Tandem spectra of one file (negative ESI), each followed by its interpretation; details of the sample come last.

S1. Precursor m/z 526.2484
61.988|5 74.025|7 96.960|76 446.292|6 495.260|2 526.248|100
Ion C26H40NO8S-, likely [M-H]- of C26H41NO8S; structure open. Likely class: Steroids and steroid derivatives. (p = 0.99). Retention 9.4 min. Collision energy 30.
Ranked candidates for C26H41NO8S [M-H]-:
22% CC(CCC(=O)NCC(=O)O)C1CCC2C3C(O)C=C4CC(OS(=O)(=O)O)CCC4(C)C3CCC12C
78% not listed
Peak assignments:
74.025 C2H4NO2-
96.960 HO4S-
446.292 C26H40NO5- (SO3 lost)
526.248 C26H40NO8S- precursor

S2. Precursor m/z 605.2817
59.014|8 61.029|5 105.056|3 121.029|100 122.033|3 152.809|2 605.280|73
Level 4: C28H46O14 | [M-H]-. Retention 9.4 min. Collision energy 30.
Peak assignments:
59.014 C2H3O2-
61.029 C2H5O2-
121.029 C7H5O2-
605.280 C28H45O14- precursor

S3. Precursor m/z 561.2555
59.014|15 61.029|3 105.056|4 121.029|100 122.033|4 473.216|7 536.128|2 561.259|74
Unassigned. Retention 9.2 min. Collision energy 30.

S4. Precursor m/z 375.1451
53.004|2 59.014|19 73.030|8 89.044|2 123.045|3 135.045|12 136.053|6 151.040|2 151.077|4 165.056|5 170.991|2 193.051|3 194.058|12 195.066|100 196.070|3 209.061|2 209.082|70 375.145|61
Ion C20H23O7-, likely [M-H]- of C20H24O7; structure open. (p = 0.92). Retention 9.3 min. Collision energy 30.
Peak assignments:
59.014 C2H3O2-
73.030 C3H5O2-
135.045 C8H7O2-
165.056 C9H9O3-
194.058 C10H10O4-•
195.066 C10H11O4-
209.082 C11H13O4-
375.145 C20H23O7- precursor

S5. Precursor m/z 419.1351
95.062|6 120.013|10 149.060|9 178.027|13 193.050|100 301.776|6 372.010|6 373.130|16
Composition C21H23O9-; not identified further. (p = 0.91). Retention 9.3 min. Collision energy 30.
Peak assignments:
149.060 C9H9O2-
178.027 C9H6O4-•
193.050 C10H9O4-
373.130 C20H21O7- (CH2O2 lost)

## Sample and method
Instrument: Thermo Scientific Q Exactive Plus
Repository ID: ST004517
